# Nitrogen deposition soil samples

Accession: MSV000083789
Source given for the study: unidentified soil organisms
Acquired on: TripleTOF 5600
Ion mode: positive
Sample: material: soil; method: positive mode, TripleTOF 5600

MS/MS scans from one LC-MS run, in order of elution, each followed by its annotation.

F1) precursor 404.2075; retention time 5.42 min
69.0351 -> 7.0
77.0399 -> 2.9
83.0509 -> 3.0
85.0297 -> 2.9
91.0553 -> 2.5
93.0708 -> 12.3 [C7H9+]
105.0705 -> 100.0 [C8H9+]
111.0445 -> 3.4
121.0654 -> 41.5 [C8H9O+]
129.0552 -> 5.2 [C6H9O3+]
147.0650 -> 5.3 [C6H11O4+]
267.1234 -> 5.4 [C14H19O5+ loss of C8H11NO]
387.1824 -> 10.3 [C22H27O6+ loss of NH3]
Annotation?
Ion formula C22H30NO6+; adduct and structure open. Estimated probability 1.00.

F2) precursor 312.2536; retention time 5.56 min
41.0443 -> 5.8
55.0567 -> 7.3
67.0565 -> 14.9
71.0878 -> 6.5
79.0551 -> 13.4 [C6H7+]
81.0339 -> 6.3 [C5H5O+]
81.0707 -> 19.4 [C6H9+]
83.0493 -> 6.6 [C5H7O+]
91.0549 -> 15.5 [C7H7+]
93.0716 -> 20.0
95.0499 -> 8.0 [C6H7O+]
95.0861 -> 15.5 [C7H11+]
99.0806 -> 10.0 [C6H11O+]
105.0699 -> 9.5 [C8H9+]
107.0841 -> 6.1
119.0873 -> 8.1
121.0992 -> 6.8
131.0844 -> 6.2 [C10H11+ loss of C8H23NO3]
133.1009 -> 7.1 [C10H13+ loss of C8H21NO3]
149.0974 -> 6.9 [C10H13O+ loss of C8H21NO2]
149.1327 -> 8.2 [C11H17+ loss of C7H17NO3]
151.1115 -> 17.0 [C10H15O+ loss of C8H19NO2]
161.1315 -> 8.8 [C12H17+ loss of C6H17NO3]
184.1337 -> 7.0 [C10H18NO2+ loss of C8H16O]
249.2253 -> 6.5
277.2168 -> 100.0 [C18H29O2+ loss of H2O + NH3]
294.2505 -> 17.8
295.2303 -> 58.5
Annotation?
Ion formula C18H34NO3+; adduct and structure open. Estimated probability 1.00.

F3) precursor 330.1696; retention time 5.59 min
57.0356 -> 6.9
77.0385 -> 8.6 [C6H5+]
79.0555 -> 14.8 [C6H7+]
91.0544 -> 25.4 [C7H7+]
93.0694 -> 5.4 [C7H9+]
98.9848 -> 7.9
103.0563 -> 7.9
105.0701 -> 79.3
107.0488 -> 54.3 [C7H7O+]
107.0867 -> 5.0
117.0699 -> 8.1 [C9H9+]
121.0643 -> 36.0 [C8H9O+]
131.0844 -> 10.2
133.0643 -> 100.0 [C9H9O+ loss of C10H15NO3]
135.0794 -> 5.7
139.1138 -> 5.1
145.0655 -> 8.2 [C10H9O+ loss of C9H15NO3]
147.0802 -> 17.9 [C10H11O+ loss of C9H13NO3]
159.0770 -> 12.4
161.0952 -> 5.4
163.0751 -> 71.4 [C10H11O2+ loss of C9H13NO2]
171.0779 -> 9.3
177.0899 -> 16.5
189.0909 -> 33.6 [C12H13O2+ loss of C7H11NO2]
207.1023 -> 9.5
267.0970 -> 5.6
277.2101 -> 5.0
330.1706 -> 21.0 [C19H24NO4+ precursor]
Identity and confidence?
Formula C19H20O4, ion [M+NH4]+. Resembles 2,2`-{Methylenebis[(4,1-phenylene)oxymethylene]}bis(oxirane) (c1cc(OCC2CO2)ccc1Cc1ccc(OCC2CO2)cc1) but not peak for peak; possibly an isomer.

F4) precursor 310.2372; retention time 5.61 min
57.0720 -> 17.7
67.0556 -> 27.0 [C5H7+]
71.0866 -> 19.8 [C5H11+]
79.0559 -> 23.7 [C6H7+]
81.0707 -> 30.7 [C6H9+]
91.0552 -> 35.4 [C7H7+]
93.0720 -> 33.8
95.0509 -> 29.0
95.0858 -> 50.7 [C7H11+]
107.0870 -> 16.5 [C8H11+]
109.1019 -> 15.6 [C8H13+]
117.0742 -> 18.5
119.0845 -> 33.7 [C9H11+ loss of C9H21NO3]
131.0849 -> 17.1 [C10H11+ loss of C8H21NO3]
133.0990 -> 24.5
135.0807 -> 32.2 [C9H11O+ loss of C9H21NO2]
137.0962 -> 71.9 [C9H13O+ loss of C9H19NO2]
149.0971 -> 20.8 [C10H13O+ loss of C8H19NO2]
151.1110 -> 40.5 [C10H15O+ loss of C8H17NO2]
155.1094 -> 15.9
159.1193 -> 16.1
177.1269 -> 22.7 [C12H17O+ loss of C6H15NO2]
239.1844 -> 16.5
257.1870 -> 44.5
275.2002 -> 89.8 [C18H27O2+ loss of H2O + NH3]
275.2163 -> 15.9
292.2268 -> 54.4 [C18H30NO2+ loss of H2O]
293.2101 -> 100.0 [C18H29O3+ loss of NH3]
Best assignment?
Ion formula C18H32NO3+; adduct and structure open. Estimated probability 0.99.

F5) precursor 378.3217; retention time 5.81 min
45.0369 -> 1.5
72.0822 -> 2.1 [C4H10N+]
118.0869 -> 1.2
132.1025 -> 15.6 [C6H14NO2+]
210.1341 -> 1.1
210.2215 -> 1.1
272.2543 -> 1.3
286.2753 -> 48.7 [C17H36NO2+ loss of C3H8O3]
290.2725 -> 1.0
360.3083 -> 2.2 [C20H42NO4+ loss of H2O]
378.3235 -> 100.0 [C20H44NO5+ precursor]
Which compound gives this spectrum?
Ion formula C20H44NO5+; adduct and structure open. Estimated probability 0.97.
Structure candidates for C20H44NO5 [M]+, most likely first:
- CCCCCCCCCCCC[N+](CCO)(CC(O)CO)CC(O)CO (in silico) 0.20
- something else 0.80

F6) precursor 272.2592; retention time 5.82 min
70.0656 -> 3.4
86.0598 -> 10.6 [C4H8NO+ loss of C12H26O]
100.0751 -> 24.5 [C5H10NO+ loss of C11H24O]
254.2476 -> 100.0 [C16H32NO+ loss of H2O]
272.2585 -> 16.1 [C16H34NO2+ precursor]
Which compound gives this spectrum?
Ion formula C16H34NO2+; adduct and structure open. Possibly formed in the source. Estimated probability 1.00.

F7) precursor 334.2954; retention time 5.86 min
45.0371 -> 2.3
56.0517 -> 1.2
57.0725 -> 1.5
58.0676 -> 1.5
72.0824 -> 1.5
74.0602 -> 1.6
86.0615 -> 1.8
88.0766 -> 20.1 [C4H10NO+]
100.0758 -> 1.0
104.0715 -> 2.5 [C4H10NO2+]
118.0851 -> 1.3
132.1022 -> 7.6 [C6H14NO2+]
162.1109 -> 2.6
166.1073 -> 2.6 [C6H16NO4+ loss of C12H24]
228.2361 -> 1.3
242.2480 -> 50.1 [C15H32NO+ loss of C3H8O3]
254.2513 -> 1.7
272.2628 -> 1.4
286.2742 -> 20.9 [C17H36NO2+ loss of CH4O2]
316.2878 -> 3.0 [C18H38NO3+ loss of H2O]
334.2950 -> 100.0 [C18H40NO4+ precursor]
Identity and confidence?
C18H40NO4+; most likely C18H39NO4 as [M+H]+. No structure assigned. Estimated probability 0.93.
Structure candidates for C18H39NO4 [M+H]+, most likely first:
- CCCCCCCCCCCC[N+]([O-])(CCO)CCOCCO (in silico) 0.12
- 3-[2,3-dihydroxypropyl(dodecyl)amino]propane-1,2-diol, CCCCCCCCCCCCN(CC(O)CO)CC(O)CO 0.11
- something else 0.77

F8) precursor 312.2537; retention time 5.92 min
57.0717 -> 26.1
67.0565 -> 28.4
69.0728 -> 16.4
79.0566 -> 23.3
81.0330 -> 15.1 [C5H5O+]
81.0706 -> 39.2 [C6H9+]
91.0535 -> 25.5 [C7H7+]
93.0698 -> 31.5 [C7H9+]
95.0496 -> 19.7 [C6H7O+]
95.0857 -> 26.1 [C7H11+]
105.0715 -> 20.8 [C8H9+]
107.0867 -> 23.6 [C8H11+]
109.0650 -> 13.0 [C7H9O+]
109.1026 -> 25.3 [C8H13+]
119.0851 -> 24.3 [C9H11+ loss of C9H23NO3]
127.1139 -> 25.7
133.1038 -> 30.8
139.0733 -> 15.8
144.0625 -> 12.5
151.1139 -> 17.1
165.1258 -> 16.0
175.1436 -> 12.0
179.1426 -> 92.9 [C12H19O+ loss of C6H15NO2]
231.2140 -> 12.1
259.2063 -> 16.8 [C18H27O+ loss of 2 H2O + NH3]
277.2176 -> 100.0 [C18H29O2+ loss of H2O + NH3]
294.2431 -> 27.3 [C18H32NO2+ loss of H2O]
295.2275 -> 63.8 [C18H31O3+ loss of NH3]
What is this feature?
Ion formula C18H34NO3+; adduct and structure open. Estimated probability 1.00.

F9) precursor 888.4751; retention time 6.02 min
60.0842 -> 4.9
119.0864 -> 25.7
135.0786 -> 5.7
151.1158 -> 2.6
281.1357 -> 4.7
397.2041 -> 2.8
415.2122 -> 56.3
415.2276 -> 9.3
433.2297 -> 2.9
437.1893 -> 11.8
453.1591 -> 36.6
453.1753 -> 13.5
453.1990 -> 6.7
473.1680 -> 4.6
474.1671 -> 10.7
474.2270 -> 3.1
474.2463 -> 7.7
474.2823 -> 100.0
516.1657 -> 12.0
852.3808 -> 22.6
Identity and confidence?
No annotation.

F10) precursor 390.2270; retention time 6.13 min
75.0467 -> 4.1
77.0409 -> 4.5
79.0557 -> 4.3 [C6H7+]
91.0555 -> 12.4 [C7H7+]
105.0711 -> 24.0 [C8H9+]
107.0504 -> 35.5 [C7H7O+]
109.0656 -> 3.3
111.0447 -> 3.5
115.0547 -> 4.5 [C9H7+]
117.0727 -> 4.4
119.0505 -> 6.0 [C8H7O+]
119.0864 -> 8.6 [C9H11+]
121.0310 -> 4.7
121.0653 -> 21.5 [C8H9O+]
131.0504 -> 7.6 [C9H7O+]
133.0656 -> 100.0 [C9H9O+]
135.0834 -> 7.4
145.0669 -> 15.7
147.0808 -> 38.1 [C10H11O+]
159.0847 -> 4.2
163.0766 -> 36.0 [C10H11O2+]
165.0907 -> 4.0
173.0902 -> 6.6
181.0867 -> 13.7 [C10H13O3+]
207.1051 -> 7.3
223.1328 -> 4.2 [C13H19O3+ loss of C9H13NO2]
277.1194 -> 4.0
373.1862 -> 8.7
Best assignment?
Ion formula C22H32NO5+; adduct and structure open. Estimated probability 0.99.

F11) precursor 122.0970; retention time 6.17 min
40.0327 -> 2.2
41.0425 -> 3.0
42.0355 -> 1.1
42.0466 -> 4.2
44.0596 -> 5.7
51.0271 -> 5.8
53.0391 -> 5.3 [C4H5+ loss of C4H7N]
53.0472 -> 1.2
65.0397 -> 5.9 [C5H5+ loss of C3H7N]
66.0482 -> 2.8
67.0535 -> 0.7
77.0396 -> 33.6 [C6H5+ loss of C2H7N]
78.0361 -> 3.4
79.0553 -> 34.5 [C6H7+ loss of C2H5N]
80.0488 -> 4.6 [C5H6N+ loss of C3H6]
80.9402 -> 3.1
81.0700 -> 5.4 [C6H9+ loss of C2H3N]
91.0557 -> 0.8
93.0566 -> 5.0
94.0662 -> 1.7 [C6H8N+ loss of C2H4]
95.0455 -> 1.7
105.0679 -> 4.4
106.0647 -> 31.6 [C7H8N+ loss of CH4]
107.0731 -> 17.7
120.0818 -> 16.0
122.0963 -> 100.0 [C8H12N+ precursor]
Annotation?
Ion formula C8H12N+; adduct and structure open. Likely class: Pyridines and derivatives. Estimated probability 1.00.

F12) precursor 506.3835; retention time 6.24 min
107.0856 -> 17.8 [C8H11+]
119.0860 -> 22.3 [C9H11+]
145.1030 -> 24.7
147.1177 -> 29.6 [C11H15+]
149.1315 -> 17.0 [C11H17+]
159.1151 -> 26.7
161.1328 -> 29.4 [C12H17+]
175.1467 -> 21.9
177.1641 -> 22.9 [C13H21+]
187.1454 -> 47.0
189.1626 -> 25.5 [C14H21+]
201.1626 -> 89.4 [C15H21+]
203.1783 -> 39.7 [C15H23+]
205.1618 -> 54.0
207.1758 -> 33.4 [C14H23O+]
215.1773 -> 25.3
223.1645 -> 24.8
233.1937 -> 18.2
247.1726 -> 20.9
251.1702 -> 14.7
407.3302 -> 100.0 [C29H43O+ loss of CH9NO4]
407.3523 -> 24.1 [C26H47O3+ loss of C4H5NO2]
425.3291 -> 51.9 [C25H45O5+ loss of C5H7N]
425.3531 -> 28.6
435.3185 -> 27.7
453.3327 -> 92.9
471.3419 -> 45.9
489.3580 -> 80.6 [C30H49O5+ loss of NH3]
What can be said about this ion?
Ion formula C30H52NO5+; adduct and structure open. Estimated probability 1.00.
